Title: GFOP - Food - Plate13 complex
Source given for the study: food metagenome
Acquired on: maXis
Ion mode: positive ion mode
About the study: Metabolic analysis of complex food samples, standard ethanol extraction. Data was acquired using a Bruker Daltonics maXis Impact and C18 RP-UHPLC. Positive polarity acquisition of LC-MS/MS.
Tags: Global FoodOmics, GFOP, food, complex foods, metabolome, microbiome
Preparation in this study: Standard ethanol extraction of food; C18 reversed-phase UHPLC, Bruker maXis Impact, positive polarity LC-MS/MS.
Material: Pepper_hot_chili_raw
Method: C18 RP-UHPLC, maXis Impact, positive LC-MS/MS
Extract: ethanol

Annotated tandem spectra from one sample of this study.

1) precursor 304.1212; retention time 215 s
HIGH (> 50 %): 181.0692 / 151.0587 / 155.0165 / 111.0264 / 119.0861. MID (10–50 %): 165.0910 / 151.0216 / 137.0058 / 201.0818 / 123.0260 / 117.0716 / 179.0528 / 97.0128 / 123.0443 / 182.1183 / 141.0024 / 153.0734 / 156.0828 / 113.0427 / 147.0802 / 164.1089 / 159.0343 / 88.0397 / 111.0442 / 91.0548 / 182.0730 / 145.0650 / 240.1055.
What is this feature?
Likely formula C13H21NO5S ([M+H]+, ion C13H22NO5S+). Estimated probability 0.91.
Annotated peaks: 88.0397 = C3H6NO2+; 91.0548 = C7H7+; 97.0128 = CH5O5+; 111.0264 = C6H7S+ (loss of C7H15NO5); 111.0442 = C6H7O2+ (loss of C7H15NO3S); 113.0427 = C6H9S+ (loss of C7H13NO5); 119.0861 = C9H11+ (loss of C4H11NO5S); 123.0260 = C7H7S+ (loss of C6H15NO5); 123.0443 = C7H7O2+ (loss of C6H15NO3S); 137.0058 = C7H5OS+ (loss of C6H17NO4); 145.0650 = C10H9O+ (loss of C3H13NO4S); 147.0802 = C10H11O+ (loss of C3H11NO4S); 151.0216 = C8H7OS+ (loss of C5H15NO4); 151.0587 = C9H11S+ (loss of C4H11NO5); 153.0734 = C9H13S+ (loss of C4H9NO5); 155.0165 = C7H7O2S+ (loss of C6H15NO3); 164.1089 = C10H14NO+ (loss of C3H8O4S); 165.0910 = C10H13O2+ (loss of C3H9NO3S); 179.0528 = C10H11OS+ (loss of C3H11NO4); 181.0692 = C10H13OS+ (loss of C3H9NO4); 182.1183 = C10H16NO2+ (loss of C3H6O3S); 240.1055 = C12H18NO2S+ (loss of CH2O2 + H2O)

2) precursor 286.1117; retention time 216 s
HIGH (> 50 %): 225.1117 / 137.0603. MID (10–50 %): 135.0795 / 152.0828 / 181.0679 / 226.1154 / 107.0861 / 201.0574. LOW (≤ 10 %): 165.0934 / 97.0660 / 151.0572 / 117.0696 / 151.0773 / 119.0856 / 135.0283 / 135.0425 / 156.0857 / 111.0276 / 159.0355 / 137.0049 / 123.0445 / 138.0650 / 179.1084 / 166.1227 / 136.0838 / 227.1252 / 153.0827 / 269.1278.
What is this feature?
The ion is C13H20NO4S+. This ion alone may not settle the call. Estimated probability 0.94.
Annotated peaks: 97.0660 = C6H9O+ (loss of C7H11NO3S); 107.0861 = C8H11+ (loss of C5H9NO4S); 111.0276 = C6H7S+ (loss of C7H13NO4); 117.0696 = C9H9+ (loss of C4H11NO4S); 119.0856 = C9H11+ (loss of C4H9NO4S); 123.0445 = C7H7O2+ (loss of C6H13NO2S); 137.0603 = C8H9O2+ (loss of C5H11NO2S); 151.0572 = C9H11S+ (loss of C4H9NO4); 152.0828 = C9H12O2+•; 156.0857 = C8H14NS+ (loss of C5H6O4); 166.1227 = C10H16NO+ (loss of C3H4O3S); 179.1084 = C11H15O2+ (loss of C2H5NO2S); 181.0679 = C10H13OS+ (loss of C3H7NO3); 201.0574 = C9H13O3S+ (loss of C4H7NO); 225.1117 = C12H17O4+ (loss of CH3NS)

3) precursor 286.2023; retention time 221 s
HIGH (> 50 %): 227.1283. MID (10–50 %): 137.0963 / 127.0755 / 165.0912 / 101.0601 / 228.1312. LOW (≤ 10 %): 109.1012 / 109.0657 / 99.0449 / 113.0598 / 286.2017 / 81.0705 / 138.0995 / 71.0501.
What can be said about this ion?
The ion is C15H28NO4+. Estimated probability 0.99.
Annotated peaks: 81.0705 = C6H9+; 99.0449 = C5H7O2+ (loss of C10H21NO2); 101.0601 = C5H9O2+ (loss of C10H19NO2); 109.0657 = C7H9O+ (loss of C8H19NO3); 109.1012 = C8H13+ (loss of C7H15NO4); 113.0598 = C6H9O2+ (loss of C9H19NO2); 127.0755 = C7H11O2+ (loss of C8H17NO2); 137.0963 = C9H13O+ (loss of C6H15NO3); 227.1283 = C12H19O4+ (loss of C3H9N); 286.2017 = C15H28NO4+ precursor

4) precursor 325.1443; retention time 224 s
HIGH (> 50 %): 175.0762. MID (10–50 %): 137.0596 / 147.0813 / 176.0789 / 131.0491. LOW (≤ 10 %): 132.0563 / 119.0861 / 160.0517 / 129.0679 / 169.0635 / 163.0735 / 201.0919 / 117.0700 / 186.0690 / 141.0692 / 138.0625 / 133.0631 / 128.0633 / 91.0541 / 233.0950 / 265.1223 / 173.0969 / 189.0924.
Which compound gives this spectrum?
The ion is C20H21O4+. Estimated probability 0.99.
Annotated peaks: 117.0700 = C9H9+; 119.0861 = C9H11+; 131.0491 = C9H7O+ (loss of C11H14O3); 137.0596 = C8H9O2+ (loss of C12H12O2); 147.0813 = C10H11O+ (loss of C10H10O3); 175.0762 = C11H11O2+ (loss of C9H10O2); 201.0919 = C13H13O2+ (loss of C7H8O2)

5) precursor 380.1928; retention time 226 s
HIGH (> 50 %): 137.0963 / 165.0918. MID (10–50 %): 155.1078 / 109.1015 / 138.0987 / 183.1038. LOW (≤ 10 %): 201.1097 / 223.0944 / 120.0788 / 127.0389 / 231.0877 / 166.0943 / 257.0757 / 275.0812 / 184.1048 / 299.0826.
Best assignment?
Likely formula C16H26O9 ([M+NH4]+, ion C16H30NO9+). Estimated probability 0.96.
Candidates for C16H26O9 [M+NH4]+, with the chance of each: CC1=C(COC2OC(CO)C(O)C(O)C2O)C(C(CO)C(=O)O)CC1 15%; not listed 85%
Annotated peaks: 109.1015 = C8H13+; 127.0389 = C6H7O3+; 137.0963 = C9H13O+; 155.1078 = C9H15O2+; 165.0918 = C10H13O2+; 183.1038 = C13H13N+•; 231.0877 = C10H15O6+ (loss of C6H15NO3)

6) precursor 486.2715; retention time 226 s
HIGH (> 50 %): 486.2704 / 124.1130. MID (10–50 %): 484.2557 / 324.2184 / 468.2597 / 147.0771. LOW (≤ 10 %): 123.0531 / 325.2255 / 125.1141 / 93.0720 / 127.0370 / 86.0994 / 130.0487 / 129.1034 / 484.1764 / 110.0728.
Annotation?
The ion is C24H40NO9+. Estimated probability 0.91.
Annotated peaks: 124.1130 = C8H14N+; 324.2184 = C18H30NO4+ (loss of C6H10O5); 468.2597 = C24H38NO8+ (loss of H2O); 486.2704 = C24H40NO9+ precursor

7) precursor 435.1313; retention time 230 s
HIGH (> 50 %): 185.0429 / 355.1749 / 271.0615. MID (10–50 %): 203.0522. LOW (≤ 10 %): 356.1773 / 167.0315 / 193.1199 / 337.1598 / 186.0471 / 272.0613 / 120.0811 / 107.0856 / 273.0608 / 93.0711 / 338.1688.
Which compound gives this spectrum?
Likely formula C16H28O10S ([M+Na]+, ion C16H28NaO10S+). Estimated probability 0.93.
Annotated peaks: 167.0315 = C6H8NaO4+; 193.1199 = C10H18NaO2+; 271.0615 = C10H16NaO5S+ (loss of C6H12O5); 355.1749 = C16H28NaO7+ (loss of SO3)

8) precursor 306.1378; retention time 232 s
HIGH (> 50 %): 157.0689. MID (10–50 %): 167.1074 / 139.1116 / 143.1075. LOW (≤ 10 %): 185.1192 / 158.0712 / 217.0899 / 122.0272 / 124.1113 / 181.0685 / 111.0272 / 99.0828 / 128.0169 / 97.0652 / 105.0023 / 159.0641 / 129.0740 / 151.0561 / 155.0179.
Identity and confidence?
The ion is C13H24NO5S+. Likely class: Carboxylic acids and derivatives. Estimated probability 0.93.
Annotated peaks: 122.0272 = C3H8NO2S+ (loss of C10H16O3); 139.1116 = C9H15O+ (loss of C4H9NO4S); 143.1075 = C8H15O2+ (loss of C5H9NO3S); 157.0689 = C8H13OS+ (loss of C5H11NO4); 167.1074 = C10H15O2+ (loss of C3H9NO3S); 185.1192 = C10H17O3+ (loss of C3H7NO2S); 217.0899 = C10H17O3S+ (loss of C3H7NO2)

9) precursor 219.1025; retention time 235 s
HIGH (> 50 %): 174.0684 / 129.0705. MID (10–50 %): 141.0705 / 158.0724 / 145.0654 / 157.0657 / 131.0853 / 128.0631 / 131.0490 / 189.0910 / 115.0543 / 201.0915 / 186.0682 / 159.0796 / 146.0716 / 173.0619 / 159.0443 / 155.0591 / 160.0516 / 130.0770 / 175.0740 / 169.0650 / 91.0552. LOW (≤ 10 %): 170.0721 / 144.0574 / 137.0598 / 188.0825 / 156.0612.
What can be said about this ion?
The ion is C13H15O3+. Estimated probability 1.00.
Annotated peaks: 91.0552 = C7H7+ (loss of C6H8O3); 115.0543 = C9H7+ (loss of C4H8O3); 128.0631 = C10H8+•; 129.0705 = C10H9+ (loss of C3H6O3); 131.0490 = C9H7O+ (loss of C4H8O2); 131.0853 = C10H11+ (loss of C3H4O3); 137.0598 = C8H9O2+ (loss of C5H6O); 141.0705 = C11H9+ (loss of C2H6O3); 145.0654 = C10H9O+ (loss of C3H6O2); 157.0657 = C11H9O+ (loss of C2H6O2); 158.0724 = C11H10O+•; 159.0443 = C10H7O2+ (loss of C3H8O); 160.0516 = C10H8O2+•; 169.0650 = C12H9O+ (loss of CH6O2); 174.0684 = C11H10O2+•; 186.0682 = C12H10O2+•; 189.0910 = C12H13O2+ (loss of CH2O); 201.0915 = C13H13O2+ (loss of H2O)

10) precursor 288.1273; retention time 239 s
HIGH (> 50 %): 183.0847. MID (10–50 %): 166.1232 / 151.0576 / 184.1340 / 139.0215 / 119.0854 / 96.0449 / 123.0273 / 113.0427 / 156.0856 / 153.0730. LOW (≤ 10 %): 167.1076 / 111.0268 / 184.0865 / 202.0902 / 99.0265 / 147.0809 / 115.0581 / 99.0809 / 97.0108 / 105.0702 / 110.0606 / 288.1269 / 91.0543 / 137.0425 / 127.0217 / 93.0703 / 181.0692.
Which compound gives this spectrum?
The ion is C13H22NO4S+. Likely class: Carboxylic acids and derivatives. Estimated probability 0.94.
Annotated peaks: 91.0543 = C7H7+ (loss of C6H15NO4S); 93.0703 = C7H9+ (loss of C6H13NO4S); 96.0449 = C5H6NO+ (loss of C8H16O3S); 97.0108 = C5H5S+ (loss of C8H17NO4); 99.0265 = C5H7S+ (loss of C8H15NO4); 99.0809 = C6H11O+ (loss of C7H11NO3S); 105.0702 = C8H9+ (loss of C5H13NO4S); 110.0606 = C6H8NO+ (loss of C7H14O3S); 111.0268 = C6H7S+ (loss of C7H15NO4); 113.0427 = C6H9S+ (loss of C7H13NO4); 115.0581 = C6H11S+ (loss of C7H11NO4); 119.0854 = C9H11+ (loss of C4H11NO4S); 123.0273 = C7H7S+ (loss of C6H15NO4); 127.0217 = C6H7OS+ (loss of C7H15NO3); 137.0425 = C8H9S+ (loss of C5H13NO4); 139.0215 = C7H7OS+ (loss of C6H15NO3); 147.0809 = C10H11O+ (loss of C3H11NO3S); 151.0576 = C9H11S+ (loss of C4H11NO4); 153.0730 = C9H13S+ (loss of C4H9NO4); 156.0856 = C8H14NS+ (loss of C5H8O4); 166.1232 = C10H16NO+ (loss of C3H6O3S); 167.1076 = C10H15O2+ (loss of C3H7NO2S); 181.0692 = C10H13OS+ (loss of C3H9NO3); 183.0847 = C10H15OS+ (loss of C3H7NO3); 184.1340 = C10H18NO2+ (loss of C3H4O2S); 202.0902 = C9H16NO2S+ (loss of C4H6O2); 288.1269 = C13H22NO4S+ precursor

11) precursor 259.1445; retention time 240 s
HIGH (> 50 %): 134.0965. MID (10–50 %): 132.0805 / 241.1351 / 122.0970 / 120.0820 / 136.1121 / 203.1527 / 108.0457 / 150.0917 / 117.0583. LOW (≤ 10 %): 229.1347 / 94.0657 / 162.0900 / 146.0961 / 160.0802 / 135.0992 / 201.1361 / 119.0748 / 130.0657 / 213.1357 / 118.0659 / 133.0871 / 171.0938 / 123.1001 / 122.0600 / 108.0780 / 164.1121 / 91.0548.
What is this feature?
Likely formula C15H18N2O2 ([M+H]+, ion C15H19N2O2+). Estimated probability 0.82.
Annotated peaks: 94.0657 = C6H8N+ (loss of C9H11NO2); 108.0457 = C6H6NO+ (loss of C9H13NO); 117.0583 = C8H7N+•; 120.0820 = C8H10N+ (loss of C7H9NO2); 122.0970 = C8H12N+ (loss of C7H7NO2); 130.0657 = C9H8N+ (loss of C6H11NO2); 132.0805 = C9H10N+ (loss of C6H9NO2); 134.0965 = C9H12N+ (loss of C6H7NO2); 136.1121 = C9H14N+ (loss of C6H5NO2); 146.0961 = C10H12N+ (loss of C5H7NO2); 150.0917 = C9H12NO+ (loss of C6H7NO); 229.1347 = C14H17N2O+ (loss of CH2O); 241.1351 = C15H17N2O+ (loss of H2O)

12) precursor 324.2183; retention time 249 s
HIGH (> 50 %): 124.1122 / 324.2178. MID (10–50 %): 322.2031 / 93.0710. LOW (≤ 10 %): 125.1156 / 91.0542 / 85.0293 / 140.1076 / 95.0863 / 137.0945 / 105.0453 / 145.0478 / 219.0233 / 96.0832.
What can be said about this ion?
Likely formula C18H29NO4 ([M+H]+, ion C18H30NO4+). Estimated probability 0.97.
Candidates for C18H29NO4 [M+H]+, with the chance of each: CN1C2CCC1CC(OC(=O)C1C(O)C(O)C3CC1C3(C)C)C2 12%; not listed 88%
Annotated peaks: 91.0542 = C7H7+; 93.0710 = C7H9+; 124.1122 = C8H14N+; 324.2178 = C18H30NO4+ precursor

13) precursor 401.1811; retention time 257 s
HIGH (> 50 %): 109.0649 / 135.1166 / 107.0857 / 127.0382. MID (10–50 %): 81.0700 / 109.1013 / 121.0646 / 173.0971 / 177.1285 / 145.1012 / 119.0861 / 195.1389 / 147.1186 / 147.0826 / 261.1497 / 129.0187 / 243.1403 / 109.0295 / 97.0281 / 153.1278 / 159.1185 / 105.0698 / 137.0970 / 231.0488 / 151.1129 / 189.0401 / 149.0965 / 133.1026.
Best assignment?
The ion is C19H29O9+. Estimated probability 0.92.
Annotated peaks: 81.0700 = C6H9+; 97.0281 = C5H5O2+; 105.0698 = C8H9+; 107.0857 = C8H11+; 109.0295 = C6H5O2+; 109.0649 = C7H9O+; 109.1013 = C8H13+; 119.0861 = C9H11+; 121.0646 = C8H9O+; 129.0187 = C5H5O4+; 133.1026 = C10H13+; 135.1166 = C10H15+; 137.0970 = C9H13O+; 145.1012 = C11H13+; 147.1186 = C11H15+; 149.0965 = C10H13O+; 151.1129 = C10H15O+; 153.1278 = C10H17O+; 159.1185 = C12H15+; 173.0971 = C12H13O+; 177.1285 = C12H17O+; 189.0401 = C7H9O6+; 195.1389 = C12H19O2+; 243.1403 = C16H19O2+ (loss of C3H10O7); 261.1497 = C16H21O3+ (loss of C3H8O6)

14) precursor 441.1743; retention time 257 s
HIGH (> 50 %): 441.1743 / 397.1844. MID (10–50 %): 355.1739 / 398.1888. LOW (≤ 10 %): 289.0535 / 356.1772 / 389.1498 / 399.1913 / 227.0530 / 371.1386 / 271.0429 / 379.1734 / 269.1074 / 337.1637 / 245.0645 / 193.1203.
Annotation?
Likely formula C19H30O10 ([M+Na]+, ion C19H30NaO10+). Estimated probability 0.92.
Annotated peaks: 289.0535 = C9H14NaO9+ (loss of C10H16O); 355.1739 = C16H28NaO7+ (loss of C3H2O3); 397.1844 = C18H30NaO8+ (loss of CO2); 441.1743 = C19H30NaO10+ precursor

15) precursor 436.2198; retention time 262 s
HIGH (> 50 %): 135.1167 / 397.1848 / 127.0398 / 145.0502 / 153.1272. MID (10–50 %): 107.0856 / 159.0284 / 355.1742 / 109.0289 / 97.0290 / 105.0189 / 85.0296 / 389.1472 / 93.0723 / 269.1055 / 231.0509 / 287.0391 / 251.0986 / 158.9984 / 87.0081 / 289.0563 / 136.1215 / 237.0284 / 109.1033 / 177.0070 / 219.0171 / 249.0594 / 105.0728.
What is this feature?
Likely formula C19H30O10 ([M+NH4]+, ion C19H34NO10+). Estimated probability 0.99.
Candidates for C19H30O10 [M+NH4]+, with the chance of each: CC(C)C1=CC(OC2OC(COC(=O)CC(=O)O)C(O)C(O)C2O)C(C)(O)CC1 9%; CC(C)C1=C(OC2OC(COC(=O)CC(=O)O)C(O)C(O)C2O)CC(C)(O)CC1 4%; not listed 87%
Annotated peaks: 85.0296 = C4H5O2+; 87.0081 = C3H3O3+; 97.0290 = C5H5O2+; 105.0189 = C3H5O4+; 107.0856 = C8H11+; 109.0289 = C6H5O2+; 127.0398 = C6H7O3+; 135.1167 = C10H15+; 145.0502 = C6H9O4+; 153.1272 = C10H17O+; 159.0284 = C6H7O5+; 231.0509 = C9H11O7+; 237.0284 = C10H7NO6+•; 355.1742 = C18H27O7+ (loss of CH7NO3)

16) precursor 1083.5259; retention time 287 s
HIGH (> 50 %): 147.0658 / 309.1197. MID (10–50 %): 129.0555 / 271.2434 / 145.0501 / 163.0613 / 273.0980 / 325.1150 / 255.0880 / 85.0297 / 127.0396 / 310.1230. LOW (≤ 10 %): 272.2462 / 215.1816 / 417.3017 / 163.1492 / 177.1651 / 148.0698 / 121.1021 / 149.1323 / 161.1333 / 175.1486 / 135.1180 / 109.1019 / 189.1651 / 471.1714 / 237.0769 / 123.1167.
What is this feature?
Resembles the [M+H-H2O]+ spectrum of Capsianoside ii (C=CC(C)(CCC=C(C)CCC=C(C)CCC=C(C)COC1OC(C)C(O)C(OC2OC(COC3OC(C)C(O)C(O)C3O)C(O)C(O)C2O)C1O)OC1OC(CO)C(O)C(O)C1OC1OC(CO)C(O)C(O)C1O, m/z 1067.5269); the precursor differs by +O. 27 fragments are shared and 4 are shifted. Ion formula C50H83O25+. The scaffold is a hypothesis.
Annotated peaks: 85.0297 = C4H5O2+; 109.1019 = C8H13+; 121.1021 = C9H13+; 127.0396 = C6H7O3+; 129.0555 = C6H9O3+; 145.0501 = C6H9O4+; 147.0658 = C6H11O4+; 149.1323 = C11H17+; 161.1333 = C12H17+; 163.0613 = C6H11O5+; 163.1492 = C12H19+; 215.1816 = C16H23+; 237.0769 = C12H13O5+; 255.0880 = C12H15O6+; 271.2434 = C20H31+; 273.0980 = C12H17O7+; 309.1197 = C12H21O9+; 325.1150 = C12H21O10+; 417.3017 = C26H41O4+; 471.1714 = C18H31O14+

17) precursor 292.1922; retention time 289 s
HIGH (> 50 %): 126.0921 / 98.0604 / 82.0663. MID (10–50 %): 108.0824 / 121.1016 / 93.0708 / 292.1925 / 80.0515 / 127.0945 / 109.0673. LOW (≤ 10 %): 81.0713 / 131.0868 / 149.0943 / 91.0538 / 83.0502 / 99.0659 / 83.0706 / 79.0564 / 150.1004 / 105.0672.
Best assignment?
Likely formula C17H25NO3 ([M+H]+, ion C17H26NO3+). Estimated probability 0.78.
Annotated peaks: 81.0713 = C6H9+; 82.0663 = C5H8N+; 83.0502 = C5H7O+; 91.0538 = C7H7+; 93.0708 = C7H9+ (loss of C10H17NO3); 98.0604 = C5H8NO+ (loss of C12H18O2); 108.0824 = C7H10N+ (loss of C10H16O3); 121.1016 = C9H13+ (loss of C8H13NO3); 126.0921 = C7H12NO+ (loss of C10H14O2); 131.0868 = C10H11+ (loss of C7H15NO3); 292.1925 = C17H26NO3+ precursor

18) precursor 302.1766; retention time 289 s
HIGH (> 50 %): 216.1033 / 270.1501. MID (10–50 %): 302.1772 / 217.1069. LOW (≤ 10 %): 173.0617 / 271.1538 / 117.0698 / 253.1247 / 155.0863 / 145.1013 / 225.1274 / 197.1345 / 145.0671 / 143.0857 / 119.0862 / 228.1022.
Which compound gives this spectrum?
Neutral formula C18H23NO3 ([M+H]+); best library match Spirotetramat BYI08330-enol, SMILES COC1CCC2(CC1)NC(=O)C(c1cc(C)ccc1C)=C2O.
Annotated peaks: 117.0698 = C9H9+ (loss of C9H15NO3); 119.0862 = C9H11+ (loss of C9H13NO3); 143.0857 = C11H11+ (loss of C7H13NO3); 155.0863 = C12H11+ (loss of C6H13NO3); 173.0617 = C11H9O2+ (loss of C7H15NO); 197.1345 = C15H17+ (loss of C3H7NO3); 216.1033 = C13H14NO2+ (loss of C5H10O); 225.1274 = C16H17O+ (loss of C2H7NO2); 228.1022 = C14H14NO2+ (loss of C4H10O); 253.1247 = C17H17O2+ (loss of CH7NO); 270.1501 = C17H20NO2+ (loss of CH4O); 302.1772 = C18H24NO3+ precursor

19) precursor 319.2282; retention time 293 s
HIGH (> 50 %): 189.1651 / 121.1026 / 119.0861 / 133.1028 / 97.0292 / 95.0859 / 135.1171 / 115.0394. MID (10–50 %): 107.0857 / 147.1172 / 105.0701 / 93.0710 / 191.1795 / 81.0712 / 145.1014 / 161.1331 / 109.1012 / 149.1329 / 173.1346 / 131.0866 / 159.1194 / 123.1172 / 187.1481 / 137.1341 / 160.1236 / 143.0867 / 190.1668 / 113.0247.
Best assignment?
The ion is C20H31O3+. Estimated probability 1.00.
Annotated peaks: 81.0712 = C6H9+; 93.0710 = C7H9+; 95.0859 = C7H11+; 97.0292 = C5H5O2+; 105.0701 = C8H9+; 107.0857 = C8H11+; 109.1012 = C8H13+; 113.0247 = C5H5O3+; 115.0394 = C5H7O3+; 119.0861 = C9H11+; 121.1026 = C9H13+ (loss of C11H18O3); 123.1172 = C9H15+ (loss of C11H16O3); 131.0866 = C10H11+ (loss of C10H20O3); 133.1028 = C10H13+ (loss of C10H18O3); 135.1171 = C10H15+ (loss of C10H16O3); 137.1341 = C10H17+ (loss of C10H14O3); 143.0867 = C11H11+ (loss of C9H20O3); 145.1014 = C11H13+ (loss of C9H18O3); 147.1172 = C11H15+ (loss of C9H16O3); 149.1329 = C11H17+ (loss of C9H14O3); 161.1331 = C12H17+ (loss of C8H14O3); 187.1481 = C14H19+ (loss of C6H12O3); 189.1651 = C14H21+ (loss of C6H10O3); 191.1795 = C14H23+ (loss of C6H8O3)

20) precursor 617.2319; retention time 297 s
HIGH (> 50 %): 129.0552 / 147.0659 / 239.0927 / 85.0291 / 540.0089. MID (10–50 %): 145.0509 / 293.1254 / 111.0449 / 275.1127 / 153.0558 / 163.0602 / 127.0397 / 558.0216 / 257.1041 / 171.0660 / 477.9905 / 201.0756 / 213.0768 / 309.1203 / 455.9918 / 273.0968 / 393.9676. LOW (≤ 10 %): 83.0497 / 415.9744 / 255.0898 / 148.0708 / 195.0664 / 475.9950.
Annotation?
The ion is C24H41O18+. Estimated probability 0.95.
Annotated peaks: 83.0497 = C5H7O+; 85.0291 = C4H5O2+; 111.0449 = C6H7O2+; 127.0397 = C6H7O3+; 129.0552 = C6H9O3+; 145.0509 = C6H9O4+; 147.0659 = C6H11O4+; 153.0558 = C8H9O3+; 163.0602 = C6H11O5+; 171.0660 = C8H11O4+; 195.0664 = C10H11O4+; 201.0756 = C9H13O5+; 213.0768 = C10H13O5+; 239.0927 = C12H15O5+; 257.1041 = C12H17O6+; 273.0968 = C12H17O7+; 275.1127 = C12H19O7+; 293.1254 = C12H21O8+; 309.1203 = C12H21O9+

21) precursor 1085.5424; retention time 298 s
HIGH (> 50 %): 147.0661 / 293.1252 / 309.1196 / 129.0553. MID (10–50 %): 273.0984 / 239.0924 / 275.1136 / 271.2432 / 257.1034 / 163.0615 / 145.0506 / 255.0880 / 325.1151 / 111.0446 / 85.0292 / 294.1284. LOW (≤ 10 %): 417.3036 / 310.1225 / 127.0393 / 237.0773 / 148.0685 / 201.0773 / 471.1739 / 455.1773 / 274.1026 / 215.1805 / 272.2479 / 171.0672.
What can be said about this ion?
Putatively Capsianoside ii (C50H84O25, [M+H]+): C=CC(C)(CCC=C(C)CCC=C(C)CCC=C(C)COC1OC(C)C(O)C(OC2OC(COC3OC(C)C(O)C(O)C3O)C(O)C(O)C2O)C1O)OC1OC(CO)C(O)C(O)C1OC1OC(CO)C(O)C(O)C1O Regioisomers cannot be ruled out by MS2. (Lipids and lipid-like molecules / Prenol lipids).
Annotated peaks: 85.0292 = C4H5O2+; 111.0446 = C6H7O2+; 127.0393 = C6H7O3+; 129.0553 = C6H9O3+; 145.0506 = C6H9O4+; 147.0661 = C6H11O4+; 163.0615 = C6H11O5+; 171.0672 = C8H11O4+; 201.0773 = C9H13O5+; 215.1805 = C16H23+; 237.0773 = C12H13O5+; 239.0924 = C12H15O5+; 255.0880 = C12H15O6+; 257.1034 = C12H17O6+; 271.2432 = C20H31+; 273.0984 = C12H17O7+; 275.1136 = C12H19O7+; 293.1252 = C12H21O8+; 309.1196 = C12H21O9+; 325.1151 = C12H21O10+; 417.3036 = C26H41O4+; 455.1773 = C18H31O13+

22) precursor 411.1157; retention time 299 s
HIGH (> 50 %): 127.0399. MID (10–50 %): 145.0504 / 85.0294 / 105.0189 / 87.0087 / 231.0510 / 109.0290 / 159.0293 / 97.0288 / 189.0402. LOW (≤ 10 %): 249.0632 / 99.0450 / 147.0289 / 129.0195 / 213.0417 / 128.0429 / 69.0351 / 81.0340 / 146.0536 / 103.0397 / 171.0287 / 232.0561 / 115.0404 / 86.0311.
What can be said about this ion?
Ion formula probably C15H23O13+. Estimated probability 0.80.
Annotated peaks: 81.0340 = C5H5O+; 85.0294 = C4H5O2+; 87.0087 = C3H3O3+; 97.0288 = C5H5O2+; 99.0450 = C5H7O2+; 105.0189 = C3H5O4+; 109.0290 = C6H5O2+; 127.0399 = C6H7O3+; 129.0195 = C5H5O4+; 145.0504 = C6H9O4+; 147.0289 = C5H7O5+; 159.0293 = C6H7O5+; 189.0402 = C7H9O6+; 213.0417 = C9H9O6+ (loss of C6H14O7); 231.0510 = C9H11O7+ (loss of C6H12O6); 249.0632 = C9H13O8+ (loss of C6H10O5)
